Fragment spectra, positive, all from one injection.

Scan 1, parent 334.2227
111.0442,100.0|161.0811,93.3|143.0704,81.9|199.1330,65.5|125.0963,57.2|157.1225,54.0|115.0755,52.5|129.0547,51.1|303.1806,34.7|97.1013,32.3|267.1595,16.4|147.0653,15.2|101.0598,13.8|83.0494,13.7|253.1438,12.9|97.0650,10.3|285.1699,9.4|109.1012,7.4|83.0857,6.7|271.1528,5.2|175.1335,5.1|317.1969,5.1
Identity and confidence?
Likely formula C16H28O6 ([M+NH4]+, ion C16H32NO6+). Likely class: Fatty Acyls. Confidence 0.99. RT 10.0 min.
Fragment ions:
  83.0494 C5H7O+
  83.0857 C6H11+
  97.0650 C6H9O+
  97.1013 C7H13+
  101.0598 C5H9O2+
  109.1012 C8H13+
  111.0442 C6H7O2+
  115.0755 C6H11O2+
  125.0963 C8H13O+
  129.0547 C6H9O3+
  143.0704 C7H11O3+
  147.0653 C6H11O4+
  157.1225 C9H17O2+
  161.0811 C7H13O4+
  175.1335 C9H19O3+
  199.1330 C11H19O3+
  253.1438 C14H21O4+ (loss of C2H11NO2)
  267.1595 C15H23O4+ (loss of CH9NO2)
  285.1699 C15H25O5+ (loss of CH7NO)
  303.1806 C15H27O6+ (loss of CH5N)
  317.1969 C16H29O6+ (loss of NH3)

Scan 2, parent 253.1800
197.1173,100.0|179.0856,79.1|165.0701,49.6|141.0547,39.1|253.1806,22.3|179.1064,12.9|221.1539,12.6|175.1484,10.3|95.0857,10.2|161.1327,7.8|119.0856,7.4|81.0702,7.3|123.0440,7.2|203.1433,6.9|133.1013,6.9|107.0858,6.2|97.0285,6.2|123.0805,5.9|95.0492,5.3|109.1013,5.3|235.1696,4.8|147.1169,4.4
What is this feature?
Likely formula C15H24O3 ([M+H]+, ion C15H25O3+). Confidence 0.94. RT 10.0 min.
Fragment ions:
  81.0702 C6H9+
  95.0492 C6H7O+
  95.0857 C7H11+
  97.0285 C5H5O2+
  107.0858 C8H11+
  109.1013 C8H13+
  119.0856 C9H11+
  123.0440 C7H7O2+
  123.0805 C8H11O+
  133.1013 C10H13+
  141.0547 C7H9O3+
  147.1169 C11H15+
  161.1327 C12H17+ (loss of C3H8O3)
  175.1484 C13H19+ (loss of C2H6O3)
  179.1064 C11H15O2+ (loss of C4H10O)
  197.1173 C11H17O3+ (loss of C4H8)
  203.1433 C14H19O+ (loss of CH6O2)
  221.1539 C14H21O2+ (loss of CH4O)
  235.1696 C15H23O2+ (loss of H2O)
  253.1806 precursor

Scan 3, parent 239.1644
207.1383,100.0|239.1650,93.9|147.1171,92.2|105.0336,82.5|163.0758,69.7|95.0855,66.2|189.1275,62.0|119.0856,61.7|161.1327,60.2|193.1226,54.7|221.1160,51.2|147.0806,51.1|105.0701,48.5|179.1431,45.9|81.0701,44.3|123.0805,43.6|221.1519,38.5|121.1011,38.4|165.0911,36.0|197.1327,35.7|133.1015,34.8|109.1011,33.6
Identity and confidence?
Ion formula C14H23O3+; adduct and structure open. Confidence 1.00. RT 10.0 min.
Fragment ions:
  81.0701 C6H9+
  95.0855 C7H11+
  105.0336 C7H5O+
  105.0701 C8H9+
  109.1011 C8H13+
  119.0856 C9H11+
  121.1011 C9H13+
  123.0805 C8H11O+
  133.1015 C10H13+
  147.1171 C11H15+ (loss of C3H8O3)
  161.1327 C12H17+ (loss of C2H6O3)
  165.0911 C10H13O2+ (loss of C4H10O)
  179.1431 C12H19O+ (loss of C2H4O2)
  189.1275 C13H17O+ (loss of CH6O2)
  193.1226 C12H17O2+ (loss of C2H6O)
  207.1383 C13H19O2+ (loss of CH4O)
  239.1650 precursor

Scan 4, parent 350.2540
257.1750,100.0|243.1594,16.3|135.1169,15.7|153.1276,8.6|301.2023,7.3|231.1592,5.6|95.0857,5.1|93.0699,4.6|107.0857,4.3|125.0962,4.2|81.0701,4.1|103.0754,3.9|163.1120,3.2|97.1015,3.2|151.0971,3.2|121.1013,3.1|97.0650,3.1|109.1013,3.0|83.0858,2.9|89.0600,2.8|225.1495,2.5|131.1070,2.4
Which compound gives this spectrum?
Likely formula C17H32O6 ([M+NH4]+, ion C17H36NO6+). Confidence 0.98. RT 10.0 min.
Fragment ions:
  81.0701 C6H9+
  93.0699 C7H9+
  95.0857 C7H11+
  107.0857 C8H11+
  125.0962 C8H13O+
  135.1169 C10H15+
  153.1276 C10H17O+
  231.1592 C12H23O4+
  257.1750 C14H25O4+ (loss of C3H11NO2)
  301.2023 C16H29O5+ (loss of CH7NO)

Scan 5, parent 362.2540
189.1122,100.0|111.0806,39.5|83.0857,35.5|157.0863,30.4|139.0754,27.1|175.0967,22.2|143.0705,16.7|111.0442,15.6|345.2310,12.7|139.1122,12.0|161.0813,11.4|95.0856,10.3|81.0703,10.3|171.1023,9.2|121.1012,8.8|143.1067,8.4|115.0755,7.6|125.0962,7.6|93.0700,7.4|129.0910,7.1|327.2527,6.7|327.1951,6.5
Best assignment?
Ion formula C18H36NO6+; adduct and structure open. Likely class: Fatty Acyls. Confidence 0.99. RT 10.0 min.
Fragment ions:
  81.0703 C6H9+
  83.0857 C6H11+
  93.0700 C7H9+
  95.0856 C7H11+
  111.0442 C6H7O2+
  111.0806 C7H11O+
  115.0755 C6H11O2+
  121.1012 C9H13+
  125.0962 C8H13O+
  129.0910 C7H13O2+
  139.0754 C8H11O2+
  139.1122 C9H15O+
  143.0705 C7H11O3+
  143.1067 C8H15O2+
  157.0863 C8H13O3+
  161.0813 C7H13O4+
  171.1023 C9H15O3+
  175.0967 C8H15O4+
  189.1122 C9H17O4+

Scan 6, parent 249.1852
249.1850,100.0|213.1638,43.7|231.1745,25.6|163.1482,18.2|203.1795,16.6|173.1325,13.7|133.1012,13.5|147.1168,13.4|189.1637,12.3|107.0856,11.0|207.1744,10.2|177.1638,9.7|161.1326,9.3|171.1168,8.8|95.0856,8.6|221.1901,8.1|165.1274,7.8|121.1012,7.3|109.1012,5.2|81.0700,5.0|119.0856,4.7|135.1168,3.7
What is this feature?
Ion formula C16H25O2+; adduct and structure open. Confidence 1.00. RT 10.0 min.
Fragment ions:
  81.0700 C6H9+
  95.0856 C7H11+
  107.0856 C8H11+
  109.1012 C8H13+
  119.0856 C9H11+
  121.1012 C9H13+
  133.1012 C10H13+
  135.1168 C10H15+
  147.1168 C11H15+
  161.1326 C12H17+ (loss of C4H8O2)
  163.1482 C12H19+ (loss of C4H6O2)
  165.1274 C11H17O+ (loss of C5H8O)
  171.1168 C13H15+ (loss of C3H10O2)
  173.1325 C13H17+ (loss of C3H8O2)
  177.1638 C13H21+ (loss of C3H4O2)
  189.1637 C14H21+ (loss of C2H4O2)
  203.1795 C15H23+ (loss of CH2O2)
  207.1744 C14H23O+ (loss of C2H2O)
  213.1638 C16H21+ (loss of 2 H2O)
  221.1901 C15H25O+ (loss of CO)
  231.1745 C16H23O+ (loss of H2O)
  249.1850 precursor

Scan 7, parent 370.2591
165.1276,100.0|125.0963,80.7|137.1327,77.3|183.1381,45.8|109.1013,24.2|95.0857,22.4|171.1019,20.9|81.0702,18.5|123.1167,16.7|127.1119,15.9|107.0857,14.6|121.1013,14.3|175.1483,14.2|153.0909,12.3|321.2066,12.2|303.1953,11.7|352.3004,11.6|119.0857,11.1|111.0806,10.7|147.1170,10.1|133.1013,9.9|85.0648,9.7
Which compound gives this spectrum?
Likely formula C20H32O5 ([M+NH4]+, ion C20H36NO5+). Confidence 0.97. RT 10.0 min.
Fragment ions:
  81.0702 C6H9+
  85.0648 C5H9O+
  95.0857 C7H11+
  107.0857 C8H11+
  109.1013 C8H13+
  111.0806 C7H11O+
  119.0857 C9H11+
  121.1013 C9H13+
  123.1167 C9H15+
  125.0963 C8H13O+
  127.1119 C8H15O+
  133.1013 C10H13+
  137.1327 C10H17+
  147.1170 C11H15+
  153.0909 C9H13O2+
  165.1276 C11H17O+
  171.1019 C9H15O3+
  175.1483 C13H19+
  183.1381 C11H19O2+
  303.1953 C19H27O3+ (loss of CH9NO2)
  321.2066 C19H29O4+ (loss of CH7NO)

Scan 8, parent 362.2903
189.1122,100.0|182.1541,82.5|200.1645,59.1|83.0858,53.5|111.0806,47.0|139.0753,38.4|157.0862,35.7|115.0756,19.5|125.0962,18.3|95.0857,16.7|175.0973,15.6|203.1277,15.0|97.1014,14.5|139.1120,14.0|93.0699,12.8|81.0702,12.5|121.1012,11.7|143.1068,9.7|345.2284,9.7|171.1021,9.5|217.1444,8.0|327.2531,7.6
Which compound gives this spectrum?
Ion formula C19H40NO5+; adduct and structure open. Confidence 0.98. RT 10.0 min.
Fragment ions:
  81.0702 C6H9+
  83.0858 C6H11+
  93.0699 C7H9+
  95.0857 C7H11+
  97.1014 C7H13+
  111.0806 C7H11O+
  115.0756 C6H11O2+
  121.1012 C9H13+
  125.0962 C8H13O+
  139.0753 C8H11O2+
  139.1120 C9H15O+
  143.1068 C8H15O2+
  157.0862 C8H13O3+
  171.1021 C9H15O3+
  175.0973 C8H15O4+
  182.1541 C11H20NO+
  189.1122 C9H17O4+
  200.1645 C11H22NO2+
  203.1277 C10H19O4+
  217.1444 C11H21O4+
  327.2531 C19H35O4+ (loss of H2O + NH3)

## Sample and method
Source given for the study: environmental samples
Instrument: Q Exactive
This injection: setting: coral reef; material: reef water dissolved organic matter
Title: Moorea2021 Diel PearlJam Recharge
Repository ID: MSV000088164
